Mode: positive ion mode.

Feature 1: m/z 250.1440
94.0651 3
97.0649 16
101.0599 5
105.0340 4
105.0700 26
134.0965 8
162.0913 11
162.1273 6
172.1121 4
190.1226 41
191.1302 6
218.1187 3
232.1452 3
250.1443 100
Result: Ion formula C14H20NO3+; adduct and structure open. (p = 1.00). tR 425 s.
Peaks:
- 94.0651: C6H8N+
- 97.0649: C6H9O+
- 101.0599: C5H9O2+
- 105.0340: C7H5O+
- 105.0700: C8H9+
- 134.0965: C9H12N+
- 162.0913: C10H12NO+ loss of C4H8O2
- 162.1273: C11H16N+ loss of C3H4O3
- 172.1121: C12H14N+ loss of C2H6O3
- 190.1226: C12H16NO+ loss of C2H4O2
- 191.1302: C12H17NO+•
- 218.1187: C13H16NO2+ loss of CH4O
- 250.1443: C14H20NO3+ (precursor)

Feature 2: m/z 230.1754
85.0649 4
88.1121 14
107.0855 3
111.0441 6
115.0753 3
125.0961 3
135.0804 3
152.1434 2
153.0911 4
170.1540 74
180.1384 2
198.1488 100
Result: Ion C12H24NO3+, likely [M+H]+ of C12H23NO3; structure open. (p = 1.00). tR 426 s.
Peaks:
- 88.1121: C5H14N+
- 111.0441: C6H7O2+
- 170.1540: C10H20NO+ loss of C2H4O2
- 198.1488: C11H20NO2+ loss of CH4O

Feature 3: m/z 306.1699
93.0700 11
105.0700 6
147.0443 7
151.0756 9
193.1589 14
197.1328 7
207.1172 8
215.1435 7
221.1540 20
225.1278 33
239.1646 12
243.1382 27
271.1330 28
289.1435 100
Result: Ion C17H24NO4+, likely [M+NH4]+ of C17H20O4; structure open. (p = 0.97). tR 428 s.
Peaks:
- 93.0700: C7H9+
- 105.0700: C8H9+
- 147.0443: C9H7O2+
- 151.0756: C9H11O2+
- 193.1589: C13H21O+
- 197.1328: C15H17+
- 207.1172: C16H15+ loss of CH9NO4
- 215.1435: C15H19O+ loss of C2H5NO3
- 221.1540: C14H21O2+ loss of C3H3NO2
- 225.1278: C16H17O+ loss of CH7NO3
- 239.1646: C14H23O3+ loss of C3HNO
- 243.1382: C16H19O2+ loss of CH5NO2
- 271.1330: C17H19O3+ loss of H2O + NH3
- 289.1435: C17H21O4+ loss of NH3

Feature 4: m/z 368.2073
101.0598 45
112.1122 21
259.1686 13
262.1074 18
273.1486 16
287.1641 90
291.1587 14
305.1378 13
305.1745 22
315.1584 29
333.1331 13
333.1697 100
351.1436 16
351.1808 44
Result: Ion formula C19H30NO6+; adduct and structure open. (p = 1.00). tR 423 s.
Peaks:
- 101.0598: C5H9O2+
- 259.1686: C17H23O2+
- 273.1486: C17H21O3+ loss of C2H9NO3
- 287.1641: C18H23O3+ loss of CH7NO3
- 291.1587: C17H23O4+ loss of C2H7NO2
- 305.1378: C17H21O5+ loss of C2H9NO
- 305.1745: C18H25O4+ loss of CH5NO2
- 315.1584: C19H23O4+ loss of 2 H2O + NH3
- 333.1697: C19H25O5+ loss of H2O + NH3
- 351.1808: C19H27O6+ loss of NH3

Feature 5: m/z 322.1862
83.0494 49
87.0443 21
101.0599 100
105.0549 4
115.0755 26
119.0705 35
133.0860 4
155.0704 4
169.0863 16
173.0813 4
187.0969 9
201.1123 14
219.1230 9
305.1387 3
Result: Ion C14H28NO7+, likely [M+NH4]+ of C14H24O7; structure open. (p = 0.96). tR 425 s.
Peaks:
- 83.0494: C5H7O+
- 87.0443: C4H7O2+
- 101.0599: C5H9O2+
- 115.0755: C6H11O2+
- 119.0705: C5H11O3+
- 133.0860: C6H13O3+
- 155.0704: C8H11O3+
- 169.0863: C9H13O3+
- 187.0969: C9H15O4+
- 201.1123: C10H17O4+
- 219.1230: C10H19O5+

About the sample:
Source given for the study: environmental samples
Mass spectrometer: Q Exactive
Preparation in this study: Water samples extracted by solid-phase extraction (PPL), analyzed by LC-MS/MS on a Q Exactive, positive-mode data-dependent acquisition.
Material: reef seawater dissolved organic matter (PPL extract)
Setting: coral reef, Moorea
Extract: solid-phase extraction (PPL)
Study: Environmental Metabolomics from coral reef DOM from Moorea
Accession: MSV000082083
